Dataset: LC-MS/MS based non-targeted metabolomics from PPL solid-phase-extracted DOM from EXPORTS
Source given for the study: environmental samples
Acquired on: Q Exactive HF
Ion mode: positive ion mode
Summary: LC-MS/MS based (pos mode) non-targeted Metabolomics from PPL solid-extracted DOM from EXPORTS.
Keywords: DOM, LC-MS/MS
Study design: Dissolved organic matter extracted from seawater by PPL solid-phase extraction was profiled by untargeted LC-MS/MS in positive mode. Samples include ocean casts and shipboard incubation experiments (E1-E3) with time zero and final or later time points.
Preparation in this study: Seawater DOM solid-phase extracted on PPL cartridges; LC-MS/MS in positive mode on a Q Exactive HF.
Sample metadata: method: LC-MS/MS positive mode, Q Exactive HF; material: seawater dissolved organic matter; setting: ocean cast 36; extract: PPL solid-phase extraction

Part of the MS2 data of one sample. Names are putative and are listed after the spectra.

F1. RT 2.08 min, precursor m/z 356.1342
356.1380,17.9 = C16H22NO8+ precursor
338.1952,5.6
338.1228,13.7
338.0830,7.6
320.1154,8.1
320.0764,8.7
310.1289,9.9 = C15H20NO6+
310.0911,7.0
303.3237,5.6
292.1191,12.2 = C15H18NO5+
292.0825,12.7 = C14H14NO6+
278.1045,8.6
275.0912,6.9
264.0864,9.9
250.0714,6.8 = C12H12NO5+
248.0932,7.7 = C13H14NO4+
246.0762,5.7 = C13H12NO4+
232.0972,6.3 = C13H14NO3+
232.0618,6.0
206.0824,6.8 = C11H12NO3+
204.1009,6.6
190.0876,6.3 = C11H12NO2+
175.0756,7.0 = C11H11O2+
154.0503,7.9 = C7H8NO3+
110.0604,8.8 = C6H8NO+
74.0971,100.0 = C4H12N+
69.0340,6.3 = C4H5O+
57.0707,7.9 = C4H9+
F2. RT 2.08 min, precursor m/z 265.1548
265.1556,100.0 = C14H21N2O3+ precursor
248.0931,8.3
247.1420,33.9
247.1117,32.9
233.1279,12.9
229.1336,19.4 = C14H17N2O+
221.1297,6.9 = C12H17N2O2+
220.0961,11.4
219.1130,12.7 = C12H15N2O2+
191.1066,7.7 = C12H15O2+
191.0696,7.2
177.0904,6.8
176.1076,8.7 = C11H14NO+
175.1113,6.7 = C12H15O+
175.0755,8.5 = C11H11O2+
173.0967,11.3 = C12H13O+
163.0740,8.2
159.0813,7.1 = C11H11O+
147.0807,14.1 = C10H11O+
145.0656,9.6 = C10H9O+
135.0801,7.8 = C9H11O+
133.1014,8.5 = C10H13+
133.0657,7.0 = C9H9O+
131.0856,9.1 = C10H11+
120.0809,6.7 = C8H10N+
119.0861,10.0 = C9H11+
105.0704,8.1 = C8H9+
72.0814,45.7 = C4H10N+
F3. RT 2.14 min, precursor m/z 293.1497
293.1504,100.0 = C15H21N2O4+ precursor
275.1392,23.3 = C15H19N2O3+
275.1017,15.1
261.1229,6.6
247.1443,16.7 = C14H19N2O2+
247.1047,10.1
233.0905,7.6
230.0810,5.4 = C13H12NO3+
229.0883,6.9
219.0663,5.2 = C12H11O4+
218.8913,5.4
218.8665,5.4
206.1180,45.4 = C12H16NO2+
204.1023,5.8 = C12H14NO2+
201.0916,8.5 = C13H13O2+
187.0755,8.6 = C12H11O2+
175.0748,6.0
173.0971,7.5 = C12H13O+
161.0956,5.5
159.0809,7.9 = C11H11O+
157.1011,5.0 = C12H13+
149.0235,5.1 = C8H5O3+
147.0812,5.8 = C10H11O+
131.0856,5.8 = C10H11+
124.0758,5.4 = C7H10NO+
119.0865,5.3 = C9H11+
112.0762,6.0 = C6H10NO+
74.0971,5.1 = C4H12N+
F4. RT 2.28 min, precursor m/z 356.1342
356.1342,5.3 = C16H22NO8+ precursor
338.1223,13.8
338.0835,7.1
327.9506,4.3
320.1118,7.7
320.0753,6.9
310.1286,6.3 = C15H20NO6+
310.0912,7.6
292.1177,8.4
292.0829,6.0 = C14H14NO6+
283.9488,4.0
278.1023,5.7 = C14H16NO5+
274.1068,5.3
264.0883,4.8 = C13H14NO5+
250.1072,5.1
234.1113,5.2
220.0968,5.9 = C12H14NO3+
219.1189,9.6
204.1020,4.5 = C12H14NO2+
196.0589,4.7
194.1027,20.4 = C7H16NO5+
194.0857,4.4
152.0706,4.6 = C8H10NO2+
109.0649,4.4 = C7H9O+
89.0601,5.7 = C4H9O2+
74.0970,100.0 = C4H12N+
69.0703,4.6 = C5H9+
57.0705,5.5 = C4H9+
F5. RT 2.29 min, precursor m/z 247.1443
247.1442,100.0 = C14H19N2O2+ precursor
229.1340,28.9 = C14H17N2O+
229.0847,1.7
219.1503,4.2 = C13H19N2O+
219.1028,1.4
218.1231,3.3
218.0973,1.7
203.1549,2.5 = C13H19N2+
201.1397,13.2 = C13H17N2+
201.0894,5.1
201.0548,1.6
187.0750,2.1 = C12H11O2+
174.1154,1.4
173.0957,4.7 = C12H13O+
173.0592,2.0
163.0754,1.8 = C10H11O2+
161.0957,1.3 = C11H13O+
159.0804,3.8 = C11H11O+
157.1013,2.5 = C12H13+
155.0858,1.7 = C12H11+
147.0804,1.3 = C10H11O+
145.1012,2.8 = C11H13+
143.0850,1.3
131.0858,2.8 = C10H11+
129.0699,2.4 = C10H9+
117.0702,1.7 = C9H9+
105.0701,1.3 = C8H9+
91.0545,1.7 = C7H7+
F6. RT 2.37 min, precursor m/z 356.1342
338.1218,14.7
321.0955,5.5
320.1124,12.1
320.0752,5.9
310.1307,7.1
310.0915,8.4
296.1131,11.1 = C14H18NO6+
292.1182,13.0 = C15H18NO5+
292.0830,10.5 = C14H14NO6+
278.1011,6.8
275.0914,6.5 = C15H15O5+
274.1078,4.7 = C15H16NO4+
260.0921,4.7 = C14H14NO4+
232.0973,5.0 = C13H14NO3+
222.1134,4.9 = C12H16NO3+
220.0975,6.4 = C12H14NO3+
219.1074,15.0
213.0910,5.1 = C14H13O2+
189.0904,5.3
177.0912,6.1 = C11H13O2+
161.0953,6.9
159.0798,4.9
136.0756,5.1 = C8H10NO+
133.1012,5.6 = C10H13+
131.0857,6.7 = C10H11+
103.0394,7.1 = C4H7O3+
74.0970,100.0 = C4H12N+
57.0705,6.2 = C4H9+
F7. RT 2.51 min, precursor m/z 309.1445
309.1441,100.0 = C15H21N2O5+ precursor
292.1178,11.2
291.1316,22.6
291.0931,14.8
273.1173,11.1
264.1219,19.6
263.1375,12.4
263.0956,14.7
249.1223,12.4
246.1122,13.9
245.0821,16.8 = C14H13O4+
221.1289,28.0 = C12H17N2O2+
217.0852,16.1
203.1065,11.8 = C13H15O2+
203.0703,14.0 = C12H11O3+
189.0911,15.7 = C12H13O2+
177.0908,10.4 = C11H13O2+
176.1069,13.5 = C11H14NO+
175.0751,17.2 = C11H11O2+
173.0959,14.9 = C12H13O+
161.0959,15.3 = C11H13O+
159.0804,11.1 = C11H11O+
147.0805,12.0 = C10H11O+
145.1013,11.4 = C11H13+
138.0916,14.6 = C8H12NO+
133.1013,10.5 = C10H13+
131.0856,12.0 = C10H11+
124.0757,14.0 = C7H10NO+
F8. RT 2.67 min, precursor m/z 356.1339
338.1234,9.9
338.0803,4.0
310.1296,4.7 = C15H20NO6+
292.1185,7.0 = C15H18NO5+
292.0837,7.2
278.1024,6.1 = C14H16NO5+
275.0897,4.4
266.1072,4.0
264.0913,4.3
252.1245,5.2 = C13H18NO4+
250.1052,6.7
248.0920,3.5
246.1151,5.2
241.1220,3.4
220.0992,4.4
219.1033,4.9 = C13H15O3+
206.1187,4.3 = C12H16NO2+
206.0811,4.2 = C11H12NO3+
203.1056,5.5
189.0894,4.5
175.1113,4.6
163.1110,3.7
152.0705,4.1 = C8H10NO2+
149.0590,3.7
124.0759,4.5 = C7H10NO+
86.0972,4.3 = C5H12N+
74.0970,100.0 = C4H12N+
57.0707,9.4 = C4H9+
F9. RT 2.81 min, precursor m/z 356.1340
338.1237,15.2 = C16H20NO7+
321.0943,6.4
320.1132,8.7 = C16H18NO6+
302.1049,4.6
293.1057,4.3
292.1194,7.9 = C15H18NO5+
292.0851,4.6
282.0980,4.4 = C13H16NO6+
278.1026,15.2 = C14H16NO5+
274.1086,7.8 = C15H16NO4+
274.0734,4.2
248.1282,6.5 = C14H18NO3+
228.1073,4.3
203.1066,5.2 = C13H15O2+
198.0728,4.0
188.1067,6.8 = C12H14NO+
175.0756,4.4 = C11H11O2+
147.0806,4.2 = C10H11O+
138.0919,5.2 = C8H12NO+
124.0756,5.6 = C7H10NO+
95.0496,8.3 = C6H7O+
93.0704,4.4 = C7H9+
83.0493,5.6 = C5H7O+
74.0970,100.0 = C4H12N+
67.0549,4.0 = C5H7+
57.0705,7.2 = C4H9+
F10. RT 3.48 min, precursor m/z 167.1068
167.1061,76.0 = C10H15O2+ precursor
149.0962,75.7 = C10H13O+
149.0592,9.3
149.0449,3.8
139.0751,8.1 = C8H11O2+
131.0858,47.9 = C10H11+
125.0961,10.5 = C8H13O+
125.0595,8.7 = C7H9O2+
123.0801,6.7 = C8H11O+
121.1014,30.2 = C9H13+
121.0652,14.6 = C8H9O+
111.0806,3.8
111.0441,3.9
109.0651,100.0 = C7H9O+
107.9061,6.4
107.0859,68.1 = C8H11+
107.0491,4.8 = C7H7O+
105.0699,8.0 = C8H9+
97.0653,10.5 = C6H9O+
95.0856,7.3 = C7H11+
95.0494,3.6
93.0704,22.8 = C7H9+
91.0545,15.4 = C7H7+
84.9602,19.8
81.0705,16.7 = C6H9+
79.0548,18.5 = C6H7+
71.0496,3.6
69.0341,4.8 = C4H5O+
F11. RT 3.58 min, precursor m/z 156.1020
156.1020,58.5 = C8H14NO2+ precursor
139.0755,9.7 = C8H11O2+
138.0913,7.0 = C8H12NO+
128.1072,13.4 = C7H14NO+
124.0759,100.0 = C7H10NO+
111.0808,7.3 = C7H11O+
110.0970,1.4
107.0496,3.5
106.0654,6.2 = C7H8N+
100.1126,1.4
97.0652,1.1
96.0812,17.0 = C6H10N+
86.0607,1.1
85.1012,1.5
84.0449,1.3
82.0657,4.7 = C5H8N+
81.0704,7.4 = C6H9+
81.0581,1.9
79.0548,5.9 = C6H7+
69.0342,1.1
58.0658,2.6
F12. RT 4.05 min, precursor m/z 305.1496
305.1461,9.9
287.1341,5.8
259.1344,7.6
259.0978,4.2 = C15H15O4+
245.1175,4.5 = C15H17O3+
241.1224,5.9
218.2404,4.6
217.1220,3.9
213.1266,5.3
213.0910,4.5 = C14H13O2+
203.1069,3.4
199.1110,5.8
189.0909,4.2 = C12H13O2+
187.1114,3.4
185.0963,5.1 = C13H13O+
182.0815,13.7 = C9H12NO3+
173.0960,3.7
171.1172,6.3 = C13H15+
170.0814,3.6
169.1015,3.7
164.0707,100.0 = C9H10NO2+
159.1163,4.3
159.0805,4.4 = C11H11O+
157.1014,5.2 = C12H13+
152.0709,24.9 = C8H10NO2+
145.1004,5.3
136.0759,79.3 = C8H10NO+
124.0758,6.8 = C7H10NO+
F13. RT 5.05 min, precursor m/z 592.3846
592.3847,52.7 = C33H54NO8+ precursor
574.3721,8.7
303.3278,2.3
218.0315,4.8
218.0070,3.3
144.1811,1.7
140.1070,100.0 = C8H14NO+
122.0966,12.1 = C8H12N+
121.0651,1.7
74.0969,12.9 = C4H12N+
73.0498,1.5
F14. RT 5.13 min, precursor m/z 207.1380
207.1377,22.0 = C13H19O2+ precursor
192.0930,1.1
189.1273,2.0
189.0897,2.5
189.0552,2.7
171.0429,1.3
161.1320,2.2
161.0959,3.5
161.0596,1.2
151.0754,3.7
149.0958,1.7
147.1171,2.6
147.0809,2.4
133.1014,3.3
123.1171,28.8 = C9H15+
123.0807,1.9
121.1012,1.3
119.0856,3.2
109.1014,1.8
109.0648,1.5
107.0856,2.4
105.0702,2.1
95.0860,1.5
85.0290,100.0 = C4H5O2+
83.0495,1.3
81.0705,3.7
F15. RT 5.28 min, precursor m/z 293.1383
293.1392,16.0 = C16H21O5+ precursor
275.1294,12.1 = C16H19O4+
257.1239,7.3
247.1308,17.8
233.1172,9.6 = C14H17O3+
229.1219,11.3
219.1382,7.7 = C14H19O2+
215.1069,10.9 = C14H15O2+
205.1223,9.0 = C13H17O2+
201.1277,13.8 = C14H17O+
201.0911,8.9 = C13H13O2+
191.1072,7.4 = C12H15O2+
187.1114,15.9 = C13H15O+
183.1173,7.5 = C14H15+
177.0914,6.9 = C11H13O2+
173.1335,7.0 = C13H17+
173.0965,10.0 = C12H13O+
163.0753,10.5 = C10H11O2+
159.1170,12.9 = C12H15+
157.1011,7.5 = C12H13+
145.1014,13.4 = C11H13+
133.1017,11.7 = C10H13+
121.1017,6.7 = C9H13+
119.0861,7.9 = C9H11+
105.0701,10.1 = C8H9+
101.0602,100.0 = C5H9O2+
93.0707,6.9 = C7H9+
83.0499,6.8 = C5H7O+
F16. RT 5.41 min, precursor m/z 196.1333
196.1336,62.7 = C11H18NO2+ precursor
178.1227,100.0 = C11H16NO+
172.9930,2.6
163.0993,1.9
152.1069,3.8
150.1283,3.3
150.0914,13.3 = C9H12NO+
133.0646,3.4
122.0966,3.0
109.1004,1.6
107.0859,5.0 = C8H11+
105.0708,2.3
89.8966,1.7
F17. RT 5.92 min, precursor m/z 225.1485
225.1466,21.1 = C13H21O3+ precursor
207.1382,4.9 = C13H19O2+
197.0966,3.6
183.1379,10.5 = C11H19O2+
183.1189,3.7
179.1065,4.5 = C11H15O2+
169.1012,3.9
167.1069,18.1 = C10H15O2+
149.0961,14.0 = C10H13O+
139.1120,15.9 = C9H15O+
137.0966,5.2 = C9H13O+
125.0963,28.1 = C8H13O+
123.1168,23.6 = C9H15+
121.1013,28.1 = C9H13+
109.1016,26.0 = C8H13+
109.0650,5.9 = C7H9O+
107.0859,29.1 = C8H11+
105.0706,3.8
99.0443,5.7 = C5H7O2+
97.0651,4.7 = C6H9O+
95.0859,6.8 = C7H11+
85.0289,100.0 = C4H5O2+
83.0859,6.2 = C6H11+
83.0496,3.9
81.0704,7.2 = C6H9+
79.0548,3.9
69.0341,4.5 = C4H5O+
67.0549,5.4 = C5H7+
F18. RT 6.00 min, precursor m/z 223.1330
223.1319,43.3 = C13H19O3+ precursor
205.1223,16.0 = C13H17O2+
195.1164,5.3
177.1274,8.9 = C12H17O+
177.0913,5.9 = C11H13O2+
165.0911,6.2 = C10H13O2+
163.1117,7.4 = C11H15O+
163.0752,6.1 = C10H11O2+
159.1170,9.1 = C12H15+
149.0963,10.7 = C10H13O+
145.1010,5.7 = C11H13+
139.0755,6.2 = C8H11O2+
137.0960,5.6 = C9H13O+
135.1169,8.6 = C10H15+
123.1168,19.7 = C9H15+
123.0806,15.9 = C8H11O+
121.1013,8.6 = C9H13+
121.0650,8.3 = C8H9O+
109.1016,6.4 = C8H13+
109.0650,7.1 = C7H9O+
107.0857,10.5 = C8H11+
101.0238,100.0 = C4H5O3+
97.0652,6.4 = C6H9O+
95.0494,5.2 = C6H7O+
93.0701,6.6 = C7H9+
83.0497,6.9 = C5H7O+
83.0132,6.1 = C4H3O2+
81.0705,6.4 = C6H9+
F19. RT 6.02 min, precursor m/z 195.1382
195.1382,44.1 = C12H19O2+ precursor
180.0931,6.1
177.1270,26.0 = C12H17O+
177.0905,6.2
159.1173,7.2 = C12H15+
153.1269,5.4 = C10H17O+
149.1327,21.7 = C11H17+
149.0965,16.3 = C10H13O+
149.0598,7.3
137.0962,100.0 = C9H13O+
135.1168,28.8 = C10H15+
135.0807,14.6 = C9H11O+
131.0854,5.8 = C10H11+
121.1015,65.9 = C9H13+
121.0649,7.6 = C8H9O+
119.0862,14.3 = C9H11+
111.0807,11.1 = C7H11O+
109.1015,16.0 = C8H13+
107.0857,21.3 = C8H11+
95.0859,6.8 = C7H11+
93.0703,24.8 = C7H9+
89.0605,5.8
85.0655,13.5 = C5H9O+
81.0705,9.3 = C6H9+
79.0550,6.5 = C6H7+
69.0706,11.8 = C5H9+
67.0551,7.2 = C5H7+
57.0706,9.9 = C4H9+
F20. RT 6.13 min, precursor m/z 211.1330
211.1325,90.9 = C12H19O3+ precursor
193.1589,3.0
193.1227,6.5 = C12H17O2+
183.1169,3.2
169.1211,3.2
169.1012,4.4
165.1276,10.0 = C11H17O+
155.0850,2.9
153.0911,89.0 = C9H13O2+
151.1117,15.1 = C10H15O+
141.0907,4.8 = C8H13O2+
133.1013,3.1
127.0751,4.3 = C7H11O2+
125.0963,19.0 = C8H13O+
123.1166,3.8
123.0807,100.0 = C8H11O+
113.0597,2.9
111.0803,3.2
111.0444,20.8 = C6H7O2+
109.1015,4.0
109.0650,2.7
107.0859,6.6 = C8H11+
99.0808,3.1
95.0859,6.6 = C7H11+
93.0703,3.0
81.0702,3.2
71.0498,17.1 = C4H7O+
69.0705,5.2 = C5H9+
F21. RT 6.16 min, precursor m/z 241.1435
223.1319,7.5
213.1278,11.2
199.1126,6.7
197.1177,11.1 = C11H17O3+
195.1183,23.5
185.1338,7.3
181.0861,8.1 = C10H13O3+
177.1276,6.4 = C12H17O+
171.1168,7.0
169.1013,6.2 = C13H13+
157.1009,9.1 = C12H13+
153.1272,6.5 = C10H17O+
139.0756,11.0 = C8H11O2+
137.0965,26.9 = C9H13O+
135.1175,8.7 = C10H15+
133.1018,7.1 = C10H13+
127.1126,7.8 = C8H15O+
113.0237,43.7 = C5H5O3+
111.0809,35.8 = C7H11O+
109.1015,66.7 = C8H13+
107.0865,7.8 = C8H11+
97.0655,7.6 = C6H9O+
95.0864,8.6 = C7H11+
85.0653,21.5 = C5H9O+
83.0861,100.0 = C6H11+
69.0706,14.3 = C5H9+
67.0550,15.8 = C5H7+
55.0549,22.8 = C4H7+
F22. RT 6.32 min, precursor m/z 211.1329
211.1325,79.3 = C12H19O3+ precursor
193.1227,15.1 = C12H17O2+
183.0808,7.1
175.1484,6.9
169.1013,8.4
168.0907,8.3
165.1272,16.5 = C11H17O+
165.0916,6.8 = C10H13O2+
155.0857,7.5
153.0912,83.8 = C9H13O2+
151.1120,25.7 = C10H15O+
147.1166,8.3 = C11H15+
141.0910,9.1 = C8H13O2+
133.1010,11.3 = C10H13+
125.0959,14.5 = C8H13O+
123.1169,8.6 = C9H15+
123.0807,100.0 = C8H11O+
119.0857,9.1 = C9H11+
113.0599,8.1 = C6H9O2+
111.0442,19.8 = C6H7O2+
107.0856,11.5 = C8H11+
105.0699,6.6 = C8H9+
102.0915,16.8
95.0857,14.6 = C7H11+
93.0700,6.2 = C7H9+
85.0652,7.8 = C5H9O+
81.0702,7.9 = C6H9+
71.0496,18.5 = C4H7O+

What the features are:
F1 (356.1342): Ion formula C16H22NO8+; adduct and structure open.
F2 (265.1548): Ion formula C14H21N2O3+; adduct and structure open. (p = 0.99)
F3 (293.1497): Ion formula C15H21N2O4+; adduct and structure open. (p = 0.94).
Chance of each structure for C15H20N2O4 [M+H]+: Epiderstatin, CC1CC(C)C(O)=NC1=CC(=O)CC1CC(=O)N=C(O)C1 (28%) | other (72%)
F4 (356.1342): Ion formula C16H22NO8+; adduct and structure open. (p = 0.94)
F5 (247.1443): Ion formula C14H19N2O2+; adduct and structure open. (p = 0.98)
F6 (356.1342): Ion formula C16H22NO8+; adduct and structure open. (p = 0.94)
F7 (309.1445): Ion formula C15H21N2O5+; adduct and structure open.
F8 (356.1339): Ion formula C16H22NO8+; adduct and structure open.
F9 (356.1340): Ion formula C16H22NO8+; adduct and structure open. (p = 0.98)
F10 (167.1068): Ion formula C10H15O2+; adduct and structure open. (p = 1.00)
F11 (156.1020): Ion formula C8H14NO2+; adduct and structure open. (p = 1.00)
F12 (305.1496): Ion formula C16H21N2O4+; adduct and structure open. Class: Pyridines and derivatives.
F13 (592.3846): Ion formula C33H54NO8+; adduct and structure open. (p = 0.91)
F14 (207.1380): Ion formula C13H19O2+; adduct and structure open.
F15 (293.1383): Ion formula C16H21O5+; adduct and structure open.
F16 (196.1333): Ion formula C11H18NO2+; adduct and structure open. (p = 1.00)
F17 (225.1485): Ion formula C13H21O3+; adduct and structure open. (p = 1.00)
F18 (223.1330): Ion formula C13H19O3+; adduct and structure open.
F19 (195.1382): Ion formula C12H19O2+; adduct and structure open.
F20 (211.1330): Ion formula C12H19O3+; adduct and structure open. (p = 1.00)
F21 (241.1435): Ion formula C13H21O4+; adduct and structure open. (p = 1.00)
F22 (211.1329): Ion formula C12H19O3+; adduct and structure open. (p = 1.00)
